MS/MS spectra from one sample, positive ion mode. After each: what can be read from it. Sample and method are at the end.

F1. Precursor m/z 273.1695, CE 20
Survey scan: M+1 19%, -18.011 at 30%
strong (>30%): 95.086 [C7H11+] 123.081 [C8H11O+] 151.076 169.087 [C9H13O3+]
medium (5-30%): 69.070 [C5H9+] 79.054 [C6H7+] 81.070 [C6H9+] 105.070 [C8H9+] 124.084 141.092 [C8H13O2+] 187.097 [C9H15O4+ (loss of C5H10O)] 255.158 [C14H23O4+ (loss of H2O)] 273.169 [C14H25O5+ precursor]
weak (<5%): 85.028 96.089 113.060 [C6H9O2+] 125.095 133.065 [C9H9O+] 133.102 171.101 227.128 257.174
The ion is C14H25O5+. Confidence 0.99. Elutes at 2.8 min.

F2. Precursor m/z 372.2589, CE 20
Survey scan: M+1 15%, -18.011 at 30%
strong (>30%): 89.060 [C4H9O2+] 133.086 [C6H13O3+] 355.232 [C16H35O8+ (loss of NH3)]
medium (5-30%): 87.044 [C4H7O2+] 101.059 [C5H9O2+] 103.076 [C5H11O2+] 117.091 [C6H13O2+] 147.102 [C7H15O3+] 177.113 [C8H17O4+] 191.128 [C9H19O4+] 353.254 356.237 372.262 [C16H38NO8+ precursor]
weak (<5%): 81.069 [C6H9+]
Likely formula C16H34O8 ([M+NH4]+, ion C16H38NO8+). Class: Organooxygen compounds. Confidence 0.98. Elutes at 2.3 min.
Possible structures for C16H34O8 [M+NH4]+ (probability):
  COCCOCCOCCOCCOCCOCCOCCOC 30%
  CCOCCOCCOCCOCCOCCOCCOCCO 4%
  COCCCOCCOCCOCCOCCOCCOCCO (in silico) 3%
  something else 63%

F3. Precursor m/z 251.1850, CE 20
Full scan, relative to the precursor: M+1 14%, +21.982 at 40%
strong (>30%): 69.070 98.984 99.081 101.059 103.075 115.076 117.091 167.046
Unknown. Elutes at 2.2 min.

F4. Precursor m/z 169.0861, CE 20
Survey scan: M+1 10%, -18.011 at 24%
strong (>30%): 67.054 [C5H7+] 79.054 [C6H7+ (loss of C3H6O3)] 81.070 [C6H9+ (loss of C3H4O3)] 95.085 [C7H11+ (loss of C2H2O3)] 109.102
medium (5-30%): 93.070 [C7H9+ (loss of C2H4O3)] 105.069 [C8H9+ (loss of CH2O2 + H2O)] 123.082 [C8H11O+ (loss of CH2O2)]
The ion is C9H13O3+. Confidence 1.00. Elutes at 2.6 min.

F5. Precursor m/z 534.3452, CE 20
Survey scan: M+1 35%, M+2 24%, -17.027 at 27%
strong (>30%): 383.333 [C24H47OS+] 401.340 402.345 463.288 [C27H43O4S+ (loss of H9NO3)] 481.297 [C27H45O5S+ (loss of 2 H2O + NH3)] 482.300 534.346 [C27H52NO7S+ precursor]
medium (5-30%): 454.387 [C27H52NO4+ (loss of SO3)] 464.290 517.325 [C27H49O7S+ (loss of NH3)]
The ion is C27H52NO7S+. Class: Steroids and steroid derivatives. Confidence 0.99. Elutes at 1.7 min.

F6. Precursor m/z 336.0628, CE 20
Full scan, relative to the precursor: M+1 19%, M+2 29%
strong (>30%): 258.031 [C14H9ClNO2+ (loss of C2H6O3)] 286.026 [C15H9ClNO3+ (loss of CH6O2)] 288.023 336.063 [C16H15ClNO5+ precursor]
medium (5-30%): 69.070 [C5H9+] 229.144 259.035 260.028 287.029 318.052 [C16H13ClNO4+ (loss of H2O)] 320.051
weak (<5%): 289.028 319.056
The ion is C16H15ClNO5+. Confidence 0.90. Elutes at 2.5 min.

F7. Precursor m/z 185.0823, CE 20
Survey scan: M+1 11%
strong (>30%): 185.082 [C10H9N4+ precursor]
medium (5-30%): 89.039 [C7H5+ (loss of C3H4N4)] 117.045 [C7H5N2+ (loss of C3H4N2)] 123.081 129.045 [C8H5N2+ (loss of C2H4N2)] 144.056 [C8H6N3+ (loss of C2H3N)]
weak (<5%): 79.054 [C6H7+] 81.070 90.034 [C6H4N+ (loss of C4H5N3)] 95.085 100.076 101.060 105.070 116.050 [C8H6N+ (loss of C2H3N3)] 118.049 130.041 [C7H4N3+ (loss of C3H5N)] 135.056 145.063 151.077 156.069 169.084
The ion is C10H9N4+. Class: Diazanaphthalenes. Confidence 0.97. Elutes at 3.1 min.

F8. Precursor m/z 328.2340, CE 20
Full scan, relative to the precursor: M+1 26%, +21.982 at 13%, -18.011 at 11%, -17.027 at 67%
strong (>30%): 89.060 [C4H9O2+] 133.086 [C6H13O3+] 311.206 [C14H31O7+ (loss of NH3)]
medium (5-30%): 101.059 [C5H9O2+] 103.076 [C5H11O2+] 117.091 [C6H13O2+] 147.102 [C7H15O3+] 177.112 [C8H17O4+] 191.129 231.111 253.165 [C11H25O6+ (loss of C3H9NO)] 309.228 312.209
weak (<5%): 87.045 [C4H7O2+] 90.065 235.153 [C11H23O5+ (loss of C3H11NO2)]
Likely formula C14H30O7 ([M+NH4]+, ion C14H34NO7+). Class: Organooxygen compounds. Confidence 0.97. Elutes at 2.3 min.
Possible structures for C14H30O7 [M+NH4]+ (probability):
  OCCCOCCOCCOCCOCCOCCCO 10%
  OCCCOCCCOCCOCCOCCOCCO (in silico) 5%
  CC(O)COC(C)COCCOCCOCCOCCO (in silico) 4%
  something else 81%

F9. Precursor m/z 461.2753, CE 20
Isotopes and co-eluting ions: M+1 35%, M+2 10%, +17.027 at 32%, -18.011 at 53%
strong (>30%): 89.059 [C4H9O2+] 123.081 [C8H11O+] 255.158 [C14H23O4+] 257.174 [C14H25O4+] 425.251 [C23H37O7+ (loss of 2 H2O)] 443.266 [C23H39O8+ (loss of H2O)]
medium (5-30%): 69.069 [C5H9+] 103.075 [C5H11O2+] 133.086 [C6H13O3+] 141.091 [C8H13O2+] 151.077 [C9H11O2+] 169.086 [C9H13O3+] 171.101 [C9H15O3+] 187.097 [C9H15O4+] 189.112 [C9H17O4+] 239.163 [C14H23O3+] 258.178 426.256 427.265 429.248 [C22H37O8+ (loss of CH4O)] 444.268 445.278
Best ion formula, uncertain: C23H41O9+. Confidence 0.69. Elutes at 2.5 min.

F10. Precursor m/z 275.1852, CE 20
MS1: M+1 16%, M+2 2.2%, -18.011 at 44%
strong (>30%): 69.070 [C5H9+] 97.101 [C7H13+] 125.096 [C8H13O+] 171.102 [C9H15O3+] 189.113 [C9H17O4+ (loss of C5H10O)] 257.174 [C14H25O4+ (loss of H2O)]
medium (5-30%): 81.070 [C6H9+] 83.085 [C6H11+] 107.085 [C8H11+] 126.100 135.080 [C9H11O+] 143.107 [C8H15O2+] 153.092 172.105 190.116 258.178
weak (<5%): 67.054 98.105 121.064 [C8H9O+] 123.080 151.076 [C9H11O2+] 239.165 [C14H23O3+ (loss of 2 H2O)]
Likely formula C14H26O5 ([M+H]+, ion C14H27O5+). Class: Hydroxy acids and derivatives. Confidence 0.99. Elutes at 2.2 min.
Possible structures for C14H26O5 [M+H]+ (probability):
  neopentyl glycol azelate, CC(C)(CO)COC(=O)CCCCCCCC(=O)O 30%
  9-(5-hydroxypentoxy)-9-oxononanoic acid, O=C(O)CCCCCCCC(=O)OCCCCCO 9%
  something else 61%

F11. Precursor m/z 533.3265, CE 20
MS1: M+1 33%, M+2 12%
strong (>30%): 462.267 [C26H40NO4S+ (loss of H9NO3)] 480.279 [C26H42NO5S+ (loss of 2 H2O + NH3)] 498.289 [C26H44NO6S+ (loss of H2O + NH3)] 516.297
medium (5-30%): 103.039 337.253 463.272 464.269 481.280 499.293 517.301 518.298 533.325 [C26H49N2O7S+ precursor]
weak (<5%): 89.060 126.022 133.086 338.255 482.279 500.290
Level 3: C26H45NO7S | [M+NH4]+ | Taurocholic acid or isomer | CC(CCC(O)=NCCS(=O)(=O)O)C1CCC2C3C(O)CC4CC(O)CCC4(C)C3CC(O)C12C. Class: Steroids and steroid derivatives. Elutes at 3.0 min.

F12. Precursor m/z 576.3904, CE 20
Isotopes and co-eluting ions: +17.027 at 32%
strong (>30%): 89.060 [C4H9O2+] 103.076 [C5H11O2+] 133.086 [C6H13O3+] 147.102 [C7H15O3+] 574.404 576.395 [C26H58NO12+ precursor]
medium (5-30%): 87.044 [C4H7O2+] 87.080 [C5H11O+] 101.060 [C5H9O2+] 101.096 [C6H13O+] 117.092 [C6H13O2+] 129.091 [C7H13O2+] 161.117 [C8H17O3+] 177.113 [C8H17O4+] 191.127 [C9H19O4+] 235.154 [C11H23O5+] 504.315 543.350 559.369 [C26H55O12+ (loss of NH3)] 565.885 573.399 573.907
Likely formula C26H54O12 ([M+NH4]+, ion C26H58NO12+). Class: Organooxygen compounds. Confidence 0.94. Elutes at 2.2 min.
Possible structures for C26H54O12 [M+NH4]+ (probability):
  CCCCOCCOCCOCCOCCOCCOCCOCCOCCOCCOCCOCCO 7%
  CC(COCCOCCOCCOCCO)OCC(C)OCC(C)OCC(C)OCCOCCOCCO (in silico) 3%
  something else 90%

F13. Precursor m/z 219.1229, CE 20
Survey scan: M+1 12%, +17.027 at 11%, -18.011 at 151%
strong (>30%): 69.069 [C5H9+] 87.044 [C4H7O2+] 91.054 [C7H7+] 95.086 [C7H11+] 97.064 [C6H9O+] 109.101 [C8H13+] 115.039 [C5H7O3+] 119.086 [C9H11+] 125.061 [C7H9O2+ (loss of C3H10O3)] 137.097 [C9H13O+ (loss of CH6O4)] 143.071 [C7H11O3+ (loss of C3H8O2)] 174.055 183.101 [C10H15O3+ (loss of 2 H2O)] 192.066 201.112 [C10H17O4+ (loss of H2O)]
medium (5-30%): 73.065 [C4H9O+] 93.070 [C7H9+] 118.066 146.061 155.108 [C9H15O2+ (loss of CH2O2 + H2O)] 165.091 [C10H13O2+ (loss of 3 H2O)]
Likely formula C10H18O5 ([M+H]+, ion C10H19O5+). Class: Hydroxy acids and derivatives. Confidence 0.96. Elutes at 2.7 min.

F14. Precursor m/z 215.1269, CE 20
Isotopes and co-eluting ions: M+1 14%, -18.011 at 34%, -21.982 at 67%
strong (>30%): 67.054 [C5H7+] 69.070 [C5H9+] 83.085 [C6H11+] 91.054 [C7H7+] 93.069 [C7H9+] 95.086 [C7H11+] 109.101 [C8H13+] 119.085 [C9H11+ (loss of C2H8O4)] 133.102 [C10H13+ (loss of CH6O4)] 137.096 [C9H13O+ (loss of C2H6O3)] 151.112 [C10H15O+ (loss of CH2O2 + H2O)] 161.096 [C11H13O+ (loss of 3 H2O)] 183.101 [C10H15O3+ (loss of CH4O)] 197.118 [C11H17O3+ (loss of H2O)] 201.112 [C10H17O4+ (loss of CH2)] 215.127 [C11H19O4+ precursor]
medium (5-30%): 107.086 [C8H11+] 111.081 [C7H11O+]
The ion is C11H19O4+. Confidence 1.00. Elutes at 2.4 min.

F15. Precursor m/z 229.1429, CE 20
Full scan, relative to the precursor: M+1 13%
strong (>30%): 83.085 [C6H11+] 97.101 [C7H13+] 125.096 [C8H13O+] 229.143 [C12H21O4+ precursor]
medium (5-30%): 67.054 [C5H7+] 69.033 [C4H5O+] 69.070 [C5H9+] 79.053 [C6H7+] 81.070 [C6H9+] 95.085 [C7H11+] 98.104 107.086 [C8H11+] 109.102 [C8H13+] 126.100 133.102 [C10H13+ (loss of C2H8O4)] 135.081 [C9H11O+ (loss of C3H10O3)] 153.091 [C9H13O2+ (loss of C3H8O2)] 171.102 [C9H15O3+ (loss of C3H6O)] 189.112 [C9H17O4+ (loss of C3H4)] 197.117 [C11H17O3+ (loss of CH4O)] 215.128 [C11H19O4+ (loss of CH2)]
weak (<5%): 93.069 [C7H9+]
The ion is C12H21O4+. Confidence 0.99. Elutes at 2.4 min.

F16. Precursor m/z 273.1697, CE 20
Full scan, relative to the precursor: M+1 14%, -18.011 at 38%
strong (>30%): 95.086 [C7H11+] 123.081 [C8H11O+] 151.076 169.086 [C9H13O3+]
medium (5-30%): 69.070 [C5H9+] 79.054 [C6H7+] 81.070 [C6H9+] 97.102 [C7H13+] 105.070 [C8H9+] 113.060 [C6H9O2+] 124.084 125.097 [C8H13O+] 133.066 [C9H9O+] 141.093 [C8H13O2+] 171.102 [C9H15O3+] 179.072 187.096 [C9H15O4+ (loss of C5H10O)] 189.111 [C9H17O4+ (loss of C5H8O)] 227.129 [C12H19O4+ (loss of C2H6O)] 237.111 255.159 [C14H23O4+ (loss of H2O)] 273.170 [C14H25O5+ precursor]
The ion is C14H25O5+. Confidence 0.99. Elutes at 2.8 min.

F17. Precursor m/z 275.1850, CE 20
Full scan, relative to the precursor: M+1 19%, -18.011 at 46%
strong (>30%): 69.070 [C5H9+] 83.086 [C6H11+] 97.101 [C7H13+] 123.081 [C8H11O+] 125.096 [C8H13O+] 171.102 [C9H15O3+] 189.112 [C9H17O4+ (loss of C5H10O)] 257.174 [C14H25O4+ (loss of H2O)]
medium (5-30%): 67.054 [C5H7+] 69.034 [C4H5O+] 79.054 [C6H7+] 81.070 [C6H9+] 95.085 [C7H11+] 98.104 107.086 [C8H11+] 121.065 [C8H9O+] 135.082 [C9H11O+] 151.076 [C9H11O2+] 153.091 169.086 258.180 260.058
Likely formula C14H26O5 ([M+H]+, ion C14H27O5+). Class: Hydroxy acids and derivatives. Confidence 0.96. Elutes at 2.1 min.
Possible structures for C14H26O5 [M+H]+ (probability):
  neopentyl glycol azelate, CC(C)(CO)COC(=O)CCCCCCCC(=O)O 30%
  9-(5-hydroxypentoxy)-9-oxononanoic acid, O=C(O)CCCCCCCC(=O)OCCCCCO 9%
  something else 61%

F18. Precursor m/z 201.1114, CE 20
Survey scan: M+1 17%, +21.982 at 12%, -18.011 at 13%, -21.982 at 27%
strong (>30%): 95.085 [C7H11+] 123.081 [C8H11O+ (loss of C2H6O3)] 169.086 [C9H13O3+ (loss of CH4O)]
medium (5-30%): 67.054 [C5H7+] 69.070 [C5H9+] 79.054 [C6H7+] 81.070 [C6H9+] 93.069 [C7H9+] 97.065 [C6H9O+] 105.070 [C8H9+ (loss of C2H8O4)] 119.086 [C9H11+ (loss of CH6O4)] 121.065 [C8H9O+ (loss of C2H8O3)] 125.061 [C7H9O2+ (loss of C3H8O2)] 140.071 141.091 [C8H13O2+ (loss of C2H4O2)] 151.076 [C9H11O2+ (loss of CH6O2)] 157.096 187.097 [C9H15O4+ (loss of CH2)]
weak (<5%): 112.040 114.128 137.095 [C9H13O+ (loss of CH2O2 + H2O)] 143.072
The ion is C10H17O4+. Confidence 0.92. Elutes at 2.7 min.

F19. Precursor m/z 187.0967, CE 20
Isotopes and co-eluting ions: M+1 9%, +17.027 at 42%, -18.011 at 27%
strong (>30%): 81.070 [C6H9+] 95.085 [C7H11+ (loss of C2H4O4)] 110.060 123.081 [C8H11O+ (loss of CH2O2 + H2O)]
medium (5-30%): 67.055 [C5H7+] 79.055 [C6H7+] 105.070 [C8H9+ (loss of CH6O4)] 109.052 [C3H9O4+ (loss of C6H6)] 109.101 [C8H13+ (loss of CH2O4)] 141.093 [C8H13O2+ (loss of CH2O2)] 151.077 [C9H11O2+ (loss of 2 H2O)] 155.109 173.118
Likely formula C9H14O4 ([M+H]+, ion C9H15O4+). Confidence 0.93. Elutes at 2.6 min.

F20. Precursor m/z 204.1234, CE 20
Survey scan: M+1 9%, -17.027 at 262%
strong (>30%): 95.085 [C7H11+] 123.081 [C8H11O+ (loss of CH7NO3)]
medium (5-30%): 67.054 [C5H7+] 79.054 [C6H7+] 81.070 [C6H9+] 105.070 [C8H9+ (loss of CH9NO4)] 110.060 124.084 141.091 [C8H13O2+ (loss of CH5NO2)] 151.077 [C9H11O2+ (loss of 2 H2O + NH3)] 169.086 [C9H13O3+ (loss of H2O + NH3)] 187.097 [C9H15O4+ (loss of NH3)] 190.017
weak (<5%): 93.070 96.089 170.090
Likely formula C9H14O4 ([M+NH4]+, ion C9H18NO4+). Confidence 0.95. Elutes at 2.6 min.

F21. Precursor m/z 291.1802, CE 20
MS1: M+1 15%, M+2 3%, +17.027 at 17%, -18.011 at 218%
strong (>30%): 95.085 [C7H11+] 123.081 [C8H11O+] 151.075 [C9H11O2+] 169.086
medium (5-30%): 79.054 [C6H7+] 81.070 [C6H9+] 105.070 [C8H9+] 124.084 141.091 [C8H13O2+] 187.097 [C9H15O4+] 255.159 [C14H23O4+ (loss of 2 H2O)]
weak (<5%): 69.070 96.088 101.023 152.080 170.089 188.100 256.162 257.173 273.169 [C14H25O5+ (loss of H2O)]
Likely formula C14H26O6 ([M+H]+, ion C14H27O6+). Confidence 0.99. Elutes at 2.8 min.

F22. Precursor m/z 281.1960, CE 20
strong (>30%): 89.059 [C4H9O2+] 101.060 [C5H9O2+] 113.060 [C6H9O2+]
medium (5-30%): 69.070 [C5H9+] 83.085 [C6H11+] 87.044 [C4H7O2+] 95.086 [C7H11+] 103.076 [C5H11O2+] 133.087 [C6H13O3+] 157.086 158.089 187.097 244.163 245.137
The ion is C13H29O6+. This ion alone may not settle the call. Confidence 0.97. Elutes at 2.3 min.

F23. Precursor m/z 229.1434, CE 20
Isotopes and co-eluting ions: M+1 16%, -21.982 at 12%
strong (>30%): 67.054 [C5H7+] 81.070 [C6H9+] 83.085 [C6H11+] 95.085 [C7H11+] 97.101 [C7H13+] 109.101 [C8H13+] 125.096 [C8H13O+] 229.143 [C12H21O4+ precursor]
medium (5-30%): 69.070 [C5H9+] 71.049 [C4H7O+] 79.054 [C6H7+] 87.045 [C4H7O2+] 91.054 [C7H7+] 93.071 [C7H9+] 96.089 97.065 [C6H9O+] 107.086 [C8H11+] 123.118 [C9H15+] 133.101 [C10H13+ (loss of C2H8O4)] 151.112 [C10H15O+ (loss of C2H6O3)] 175.148 193.159
The ion is C12H21O4+. Confidence 0.99. Elutes at 2.3 min.
Possible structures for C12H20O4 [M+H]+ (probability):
  1,5-dioxacyclotetradecane-6,14-dione, O=C1CCCCCCCC(=O)OCCCO1 6%
  2-methyl-1,4-dioxacyclotridecane-5,13-dione, CC1COC(=O)CCCCCCCC(=O)O1 4%
  9-oxo-9-prop-2-enoxynonanoic acid, C=CCOC(=O)CCCCCCCC(=O)O (in silico) 4%
  something else 86%

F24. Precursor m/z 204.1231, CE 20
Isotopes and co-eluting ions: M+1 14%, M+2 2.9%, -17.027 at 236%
strong (>30%): 95.086 [C7H11+] 123.081 [C8H11O+ (loss of CH7NO3)]
medium (5-30%): 67.054 [C5H7+] 79.054 [C6H7+] 81.070 [C6H9+] 105.070 [C8H9+ (loss of CH9NO4)] 110.061 124.084 141.092 [C8H13O2+ (loss of CH5NO2)] 151.076 [C9H11O2+ (loss of 2 H2O + NH3)] 169.086 [C9H13O3+ (loss of H2O + NH3)] 187.097 [C9H15O4+ (loss of NH3)]
weak (<5%): 93.070 96.089 142.095 152.078 170.090 190.016
Likely formula C9H14O4 ([M+NH4]+, ion C9H18NO4+). Confidence 0.95. Elutes at 2.6 min.

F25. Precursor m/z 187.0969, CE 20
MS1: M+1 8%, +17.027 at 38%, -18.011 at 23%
strong (>30%): 79.054 [C6H7+] 81.069 [C6H9+] 95.086 [C7H11+ (loss of C2H4O4)] 109.102 [C8H13+ (loss of CH2O4)] 110.061 123.081 [C8H11O+ (loss of CH2O2 + H2O)]
medium (5-30%): 67.054 [C5H7+] 155.107
Likely formula C9H14O4 ([M+H]+, ion C9H15O4+). Confidence 0.95. Elutes at 2.5 min.

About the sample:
Sample origin: Homo sapiens
Acquired on: Bruker Impact II QqTOF
Material: serum
Clinical group: decompensated NAFLD-related cirrhosis
Method: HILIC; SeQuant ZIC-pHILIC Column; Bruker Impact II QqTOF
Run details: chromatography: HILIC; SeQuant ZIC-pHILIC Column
Project: Cirrhosis-related metabolomics study
